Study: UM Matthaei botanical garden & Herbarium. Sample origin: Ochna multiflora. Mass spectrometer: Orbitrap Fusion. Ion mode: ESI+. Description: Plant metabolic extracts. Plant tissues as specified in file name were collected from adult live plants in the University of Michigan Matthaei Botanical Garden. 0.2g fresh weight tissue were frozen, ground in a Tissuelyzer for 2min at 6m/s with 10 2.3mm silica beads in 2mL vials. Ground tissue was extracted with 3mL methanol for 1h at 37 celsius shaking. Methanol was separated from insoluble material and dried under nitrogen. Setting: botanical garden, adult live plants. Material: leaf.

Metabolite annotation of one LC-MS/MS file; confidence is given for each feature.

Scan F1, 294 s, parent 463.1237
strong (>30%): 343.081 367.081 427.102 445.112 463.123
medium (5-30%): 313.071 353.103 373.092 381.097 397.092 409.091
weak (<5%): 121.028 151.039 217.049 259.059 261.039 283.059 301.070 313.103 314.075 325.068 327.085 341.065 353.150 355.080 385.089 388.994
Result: The ion is C22H23O11+. Class: Flavonoids. Confidence 1.00.
Peaks:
- 463.123: precursor
- 445.112: C22H21O10+ (loss of H2O)
- 427.102: C22H19O9+ (loss of 2 H2O)
- 409.091: C22H17O8+ (loss of 3 H2O)
- 397.092: C21H17O8+ (loss of CH6O3)
- 381.097: C21H17O7+ (loss of CH6O4)
- 373.092: C19H17O8+ (loss of C3H6O3)
- 367.081: C20H15O7+ (loss of C2H8O4)
- 353.103: C20H17O6+
- 343.081: C18H15O7+
- 313.071: C17H13O6+

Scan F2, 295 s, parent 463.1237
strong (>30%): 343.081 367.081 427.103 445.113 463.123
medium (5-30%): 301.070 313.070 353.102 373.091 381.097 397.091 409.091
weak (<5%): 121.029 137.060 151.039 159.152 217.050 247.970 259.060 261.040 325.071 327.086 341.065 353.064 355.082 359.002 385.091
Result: The ion is C22H23O11+. Class: Flavonoids. Confidence 1.00.
Peaks:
- 463.123: precursor
- 445.113: C22H21O10+ (loss of H2O)
- 427.103: C22H19O9+ (loss of 2 H2O)
- 409.091: C22H17O8+ (loss of 3 H2O)
- 397.091: C21H17O8+ (loss of CH6O3)
- 381.097: C21H17O7+ (loss of CH6O4)
- 373.091: C19H17O8+ (loss of C3H6O3)
- 367.081: C20H15O7+ (loss of C2H8O4)
- 353.102: C20H17O6+
- 343.081: C18H15O7+
- 325.071: C18H13O6+
- 313.070: C17H13O6+
- 301.070: C16H13O6+

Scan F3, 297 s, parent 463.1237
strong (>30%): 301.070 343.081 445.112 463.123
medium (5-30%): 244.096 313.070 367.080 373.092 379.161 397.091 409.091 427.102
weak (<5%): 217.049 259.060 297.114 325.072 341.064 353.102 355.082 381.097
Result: The ion is C22H23O11+. Class: Flavonoids. Confidence 1.00.
Peaks:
- 463.123: precursor
- 445.112: C22H21O10+ (loss of H2O)
- 427.102: C22H19O9+ (loss of 2 H2O)
- 409.091: C22H17O8+ (loss of 3 H2O)
- 397.091: C21H17O8+ (loss of CH6O3)
- 373.092: C19H17O8+ (loss of C3H6O3)
- 343.081: C18H15O7+
- 313.070: C17H13O6+
- 301.070: C16H13O6+

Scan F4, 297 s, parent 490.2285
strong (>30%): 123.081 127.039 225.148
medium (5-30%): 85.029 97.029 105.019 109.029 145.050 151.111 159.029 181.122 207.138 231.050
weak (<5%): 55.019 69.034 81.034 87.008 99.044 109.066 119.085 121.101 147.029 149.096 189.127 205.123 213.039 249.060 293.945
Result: Likely formula C22H32O11 ([M+NH4]+, ion C22H36NO11+). Confidence 0.98.
Peaks:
- 231.050: C9H11O7+
- 225.148: C13H21O3+
- 207.138: C13H19O2+
- 181.122: C11H17O2+
- 159.029: C6H7O5+
- 151.111: C10H15O+
- 149.096: C10H13O+
- 145.050: C6H9O4+
- 127.039: C6H7O3+
- 123.081: C8H11O+
- 109.029: C6H5O2+
- 105.019: C3H5O4+
- 99.044: C5H7O2+
- 97.029: C5H5O2+
- 85.029: C4H5O2+

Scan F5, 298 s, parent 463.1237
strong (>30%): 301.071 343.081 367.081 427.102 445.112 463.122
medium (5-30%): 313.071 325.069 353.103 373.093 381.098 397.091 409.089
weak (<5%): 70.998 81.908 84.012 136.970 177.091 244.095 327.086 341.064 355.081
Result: The ion is C22H23O11+. Class: Flavonoids. Confidence 1.00.
Peaks:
- 463.122: precursor
- 445.112: C22H21O10+ (loss of H2O)
- 427.102: C22H19O9+ (loss of 2 H2O)
- 381.098: C21H17O7+ (loss of CH6O4)
- 373.093: C19H17O8+ (loss of C3H6O3)
- 367.081: C20H15O7+ (loss of C2H8O4)
- 355.081: C19H15O7+
- 353.103: C20H17O6+
- 343.081: C18H15O7+
- 313.071: C17H13O6+
- 301.071: C16H13O6+

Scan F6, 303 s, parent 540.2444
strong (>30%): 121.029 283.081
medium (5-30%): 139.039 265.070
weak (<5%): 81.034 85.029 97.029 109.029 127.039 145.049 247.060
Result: Likely formula C26H34O11 ([M+NH4]+, ion C26H38NO11+). Confidence 0.96.
Peaks:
- 283.081: C13H15O7+
- 265.070: C13H13O6+
- 139.039: C7H7O3+
- 127.039: C6H7O3+
- 121.029: C7H5O2+

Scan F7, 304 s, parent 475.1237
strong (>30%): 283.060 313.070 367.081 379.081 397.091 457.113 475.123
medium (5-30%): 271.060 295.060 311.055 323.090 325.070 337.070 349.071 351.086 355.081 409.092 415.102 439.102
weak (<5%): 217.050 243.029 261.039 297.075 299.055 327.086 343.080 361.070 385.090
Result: Likely formula C23H22O11 ([M+H]+, ion C23H23O11+). Confidence 0.93.
Peaks:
- 475.123: precursor
- 457.113: C23H21O10+ (loss of H2O)
- 439.102: C23H19O9+ (loss of 2 H2O)
- 415.102: C21H19O9+ (loss of C2H4O2)
- 409.092: C22H17O8+ (loss of CH6O3)
- 397.091: C21H17O8+ (loss of C2H6O3)
- 379.081: C21H15O7+ (loss of C2H8O4)
- 367.081: C20H15O7+
- 361.070: C21H13O6+
- 355.081: C19H15O7+
- 351.086: C20H15O6+
- 349.071: C20H13O6+
- 337.070: C19H13O6+
- 327.086: C18H15O6+
- 325.070: C18H13O6+
- 313.070: C17H13O6+
- 311.055: C17H11O6+
- 295.060: C17H11O5+
- 283.060: C16H11O5+
- 271.060: C15H11O5+
- 217.050: C12H9O4+

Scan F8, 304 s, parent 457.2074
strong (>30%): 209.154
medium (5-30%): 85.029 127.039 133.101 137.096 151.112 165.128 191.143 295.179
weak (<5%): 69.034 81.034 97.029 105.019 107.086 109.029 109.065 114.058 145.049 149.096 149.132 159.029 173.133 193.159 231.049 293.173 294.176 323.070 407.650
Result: Likely formula C22H32O10 ([M+H]+, ion C22H33O10+). Confidence 0.93.
Peaks:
- 209.154: C13H21O2+
- 193.159: C13H21O+
- 191.143: C13H19O+
- 165.128: C11H17O+
- 151.112: C10H15O+
- 137.096: C9H13O+
- 133.101: C10H13+
- 127.039: C6H7O3+
- 85.029: C4H5O2+
Structure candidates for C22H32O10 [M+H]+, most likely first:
- CC1=CC(=O)CC(C)(C)C1C=CC(C)OC1OC(COC(=O)CC(=O)O)C(O)C(O)C1O (in silico), p=15%
- something else, p=85%

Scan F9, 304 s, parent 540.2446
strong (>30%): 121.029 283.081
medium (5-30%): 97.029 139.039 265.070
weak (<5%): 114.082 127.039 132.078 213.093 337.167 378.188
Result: Likely formula C26H34O11 ([M+NH4]+, ion C26H38NO11+). Confidence 0.96.
Peaks:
- 283.081: C13H15O7+
- 265.070: C13H13O6+
- 139.039: C7H7O3+
- 127.039: C6H7O3+
- 121.029: C7H5O2+
- 97.029: C5H5O2+

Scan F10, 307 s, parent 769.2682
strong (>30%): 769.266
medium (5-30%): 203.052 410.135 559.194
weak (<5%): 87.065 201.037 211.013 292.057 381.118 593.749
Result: Likely formula C37H46O16 ([M+Na]+, ion C37H46NaO16+). Class: Lignan glycosides. Confidence 0.92.
Peaks:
- 769.266: precursor
- 559.194: C30H32NaO9+
- 410.135: C21H23NaO7+•
- 381.118: C18H21O9+
- 203.052: C6H12NaO6+
- 201.037: C6H10NaO6+

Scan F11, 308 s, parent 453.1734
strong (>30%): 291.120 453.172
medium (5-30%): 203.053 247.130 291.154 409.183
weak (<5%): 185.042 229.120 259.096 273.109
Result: Likely formula C20H30O10 ([M+Na]+, ion C20H30NaO10+). Confidence 0.99.
Peaks:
- 453.172: precursor
- 409.183: C19H30NaO8+ (loss of CO2)
- 291.120: C14H20NaO5+
- 273.109: C14H18NaO4+
- 247.130: C13H20NaO3+
- 229.120: C13H18NaO2+
- 203.053: C6H12NaO6+
- 185.042: C6H10NaO5+

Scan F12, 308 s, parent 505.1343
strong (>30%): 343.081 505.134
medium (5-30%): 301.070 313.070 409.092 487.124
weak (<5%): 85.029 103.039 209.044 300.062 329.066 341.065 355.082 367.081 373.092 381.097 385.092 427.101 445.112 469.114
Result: Likely formula C24H24O12 ([M+H]+, ion C24H25O12+). Confidence 0.96.
Peaks:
- 505.134: precursor
- 487.124: C24H23O11+ (loss of H2O)
- 409.092: C22H17O8+ (loss of C2H8O4)
- 343.081: C18H15O7+
- 313.070: C17H13O6+
- 301.070: C16H13O6+

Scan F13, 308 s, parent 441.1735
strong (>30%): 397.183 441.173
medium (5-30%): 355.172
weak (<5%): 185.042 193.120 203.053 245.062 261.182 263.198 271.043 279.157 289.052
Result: Likely formula C19H30O10 ([M+Na]+, ion C19H30NaO10+). Confidence 0.99.
Peaks:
- 441.173: precursor
- 397.183: C18H30NaO8+ (loss of CO2)
- 355.172: C16H28NaO7+ (loss of C3H2O3)
- 289.052: C9H14NaO9+
- 261.182: C15H26NaO2+
- 203.053: C6H12NaO6+
- 193.120: C10H18NaO2+

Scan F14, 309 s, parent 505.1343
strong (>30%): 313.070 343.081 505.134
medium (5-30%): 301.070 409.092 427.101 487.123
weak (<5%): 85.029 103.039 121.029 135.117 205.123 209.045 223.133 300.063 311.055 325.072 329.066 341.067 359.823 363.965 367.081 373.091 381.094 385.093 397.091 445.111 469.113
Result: Likely formula C24H24O12 ([M+H]+, ion C24H25O12+). Confidence 0.96.
Peaks:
- 505.134: precursor
- 487.123: C24H23O11+ (loss of H2O)
- 409.092: C22H17O8+ (loss of C2H8O4)
- 367.081: C20H15O7+
- 343.081: C18H15O7+
- 313.070: C17H13O6+
- 301.070: C16H13O6+
- 103.039: C4H7O3+

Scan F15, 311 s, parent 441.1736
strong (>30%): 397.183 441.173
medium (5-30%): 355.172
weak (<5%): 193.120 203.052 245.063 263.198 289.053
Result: Likely formula C19H30O10 ([M+Na]+, ion C19H30NaO10+). Confidence 0.99.
Peaks:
- 441.173: precursor
- 397.183: C18H30NaO8+ (loss of CO2)
- 355.172: C16H28NaO7+ (loss of C3H2O3)
- 289.053: C9H14NaO9+
- 245.063: C8H14NaO7+
- 193.120: C10H18NaO2+

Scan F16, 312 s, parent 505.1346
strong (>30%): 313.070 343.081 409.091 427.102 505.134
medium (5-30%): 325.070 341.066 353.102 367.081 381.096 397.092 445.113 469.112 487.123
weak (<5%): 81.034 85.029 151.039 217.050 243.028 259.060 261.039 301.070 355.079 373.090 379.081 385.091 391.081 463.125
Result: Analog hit: Swertiajaponin | COc1cc2oc(-c3ccc(O)c(O)c3)cc(=O)c2c(O)c1C1OC(CO)C(O)C(O)C1O | [M+H]+ | delta +42.0106 | +C2H2O. So [M+H]+ of C24H24O12. The link is tentative.
Peaks:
- 505.134: precursor
- 487.123: C24H23O11+ (loss of H2O)
- 469.112: C24H21O10+ (loss of 2 H2O)
- 463.125: C22H23O11+ (loss of C2H2O)
- 445.113: C22H21O10+ (loss of C2H4O2)
- 427.102: C22H19O9+ (loss of C2H6O3)
- 409.091: C22H17O8+ (loss of C2H8O4)
- 397.092: C21H17O8+
- 391.081: C22H15O7+
- 379.081: C21H15O7+
- 367.081: C20H15O7+
- 353.102: C20H17O6+
- 343.081: C18H15O7+
- 341.066: C18H13O7+
- 313.070: C17H13O6+
- 301.070: C16H13O6+
- 81.034: C5H5O+

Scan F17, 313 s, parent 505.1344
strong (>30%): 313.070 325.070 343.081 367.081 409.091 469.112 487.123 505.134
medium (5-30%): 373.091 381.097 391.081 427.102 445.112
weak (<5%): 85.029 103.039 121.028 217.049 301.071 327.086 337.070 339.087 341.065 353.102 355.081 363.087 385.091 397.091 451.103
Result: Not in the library, but it fragments like Swertiajaponin (COc1cc2oc(-c3ccc(O)c(O)c3)cc(=O)c2c(O)c1C1OC(CO)C(O)C(O)C1O) offset by +42.0106 = +C2H2O. Likely C24H24O12, observed as [M+H]+. The link is tentative.
Peaks:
- 505.134: precursor
- 487.123: C24H23O11+ (loss of H2O)
- 469.112: C24H21O10+ (loss of 2 H2O)
- 451.103: C24H19O9+ (loss of 3 H2O)
- 445.112: C22H21O10+ (loss of C2H4O2)
- 427.102: C22H19O9+ (loss of C2H6O3)
- 409.091: C22H17O8+ (loss of C2H8O4)
- 397.091: C21H17O8+
- 391.081: C22H15O7+
- 385.091: C20H17O8+
- 381.097: C21H17O7+
- 367.081: C20H15O7+
- 363.087: C21H15O6+
- 355.081: C19H15O7+
- 353.102: C20H17O6+
- 343.081: C18H15O7+
- 341.065: C18H13O7+
- 339.087: C19H15O6+
- 337.070: C19H13O6+
- 327.086: C18H15O6+
- 325.070: C18H13O6+
- 313.070: C17H13O6+
- 301.071: C16H13O6+
- 121.028: C7H5O2+

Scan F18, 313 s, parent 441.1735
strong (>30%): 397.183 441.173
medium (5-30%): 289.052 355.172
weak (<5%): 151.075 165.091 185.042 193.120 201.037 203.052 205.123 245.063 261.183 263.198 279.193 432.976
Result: Likely formula C19H30O10 ([M+Na]+, ion C19H30NaO10+). Confidence 0.97.
Peaks:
- 441.173: precursor
- 397.183: C18H30NaO8+ (loss of CO2)
- 355.172: C16H28NaO7+ (loss of C3H2O3)
- 263.198: C15H28NaO2+
- 245.063: C8H14NaO7+
- 165.091: C10H13O2+

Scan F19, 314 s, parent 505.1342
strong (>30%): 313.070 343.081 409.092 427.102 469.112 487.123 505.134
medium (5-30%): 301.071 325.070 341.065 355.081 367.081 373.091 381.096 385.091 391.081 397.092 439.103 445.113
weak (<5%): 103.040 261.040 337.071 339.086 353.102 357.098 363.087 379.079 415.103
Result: Likely formula C24H24O12 ([M+H]+, ion C24H25O12+). Confidence 0.99.
Peaks:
- 505.134: precursor
- 487.123: C24H23O11+ (loss of H2O)
- 469.112: C24H21O10+ (loss of 2 H2O)
- 445.113: C22H21O10+ (loss of C2H4O2)
- 439.103: C23H19O9+ (loss of CH6O3)
- 427.102: C22H19O9+ (loss of C2H6O3)
- 409.092: C22H17O8+ (loss of C2H8O4)
- 397.092: C21H17O8+
- 391.081: C22H15O7+
- 385.091: C20H17O8+
- 373.091: C19H17O8+
- 367.081: C20H15O7+
- 355.081: C19H15O7+
- 353.102: C20H17O6+
- 343.081: C18H15O7+
- 341.065: C18H13O7+
- 339.086: C19H15O6+
- 325.070: C18H13O6+
- 313.070: C17H13O6+
- 301.071: C16H13O6+

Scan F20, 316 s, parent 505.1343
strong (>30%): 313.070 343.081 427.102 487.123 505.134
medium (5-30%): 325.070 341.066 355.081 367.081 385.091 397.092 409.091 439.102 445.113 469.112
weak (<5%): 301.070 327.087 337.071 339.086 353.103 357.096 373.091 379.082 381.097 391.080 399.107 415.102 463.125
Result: Likely formula C24H24O12 ([M+H]+, ion C24H25O12+). Confidence 0.99.
Peaks:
- 505.134: precursor
- 487.123: C24H23O11+ (loss of H2O)
- 469.112: C24H21O10+ (loss of 2 H2O)
- 445.113: C22H21O10+ (loss of C2H4O2)
- 439.102: C23H19O9+ (loss of CH6O3)
- 427.102: C22H19O9+ (loss of C2H6O3)
- 415.102: C21H19O9+ (loss of C3H6O3)
- 409.091: C22H17O8+ (loss of C2H8O4)
- 399.107: C21H19O8+
- 397.092: C21H17O8+
- 385.091: C20H17O8+
- 381.097: C21H17O7+
- 379.082: C21H15O7+
- 373.091: C19H17O8+
- 367.081: C20H15O7+
- 357.096: C19H17O7+
- 355.081: C19H15O7+
- 353.103: C20H17O6+
- 343.081: C18H15O7+
- 341.066: C18H13O7+
- 327.087: C18H15O6+
- 325.070: C18H13O6+
- 313.070: C17H13O6+

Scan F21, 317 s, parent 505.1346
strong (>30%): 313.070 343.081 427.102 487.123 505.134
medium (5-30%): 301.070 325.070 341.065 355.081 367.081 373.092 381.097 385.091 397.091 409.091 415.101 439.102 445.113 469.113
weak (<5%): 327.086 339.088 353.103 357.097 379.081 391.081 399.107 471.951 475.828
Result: Likely formula C24H24O12 ([M+H]+, ion C24H25O12+). Confidence 0.99.
Peaks:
- 505.134: precursor
- 487.123: C24H23O11+ (loss of H2O)
- 469.113: C24H21O10+ (loss of 2 H2O)
- 445.113: C22H21O10+ (loss of C2H4O2)
- 439.102: C23H19O9+ (loss of CH6O3)
- 427.102: C22H19O9+ (loss of C2H6O3)
- 409.091: C22H17O8+ (loss of C2H8O4)
- 397.091: C21H17O8+
- 391.081: C22H15O7+
- 381.097: C21H17O7+
- 379.081: C21H15O7+
- 373.092: C19H17O8+
- 367.081: C20H15O7+
- 357.097: C19H17O7+
- 355.081: C19H15O7+
- 353.103: C20H17O6+
- 343.081: C18H15O7+
- 341.065: C18H13O7+
- 327.086: C18H15O6+
- 325.070: C18H13O6+
- 313.070: C17H13O6+

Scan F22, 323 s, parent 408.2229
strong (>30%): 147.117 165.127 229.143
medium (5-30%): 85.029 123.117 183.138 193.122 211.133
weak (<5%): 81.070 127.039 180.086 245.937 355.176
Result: Likely formula C18H30O9 ([M+NH4]+, ion C18H34NO9+). Confidence 0.99.
Peaks:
- 229.143: C12H21O4+
- 211.133: C12H19O3+
- 193.122: C12H17O2+
- 183.138: C11H19O2+
- 180.086: C6H14NO5+
- 165.127: C11H17O+
- 147.117: C11H15+
- 127.039: C6H7O3+
- 123.117: C9H15+
- 85.029: C4H5O2+
- 81.070: C6H9+
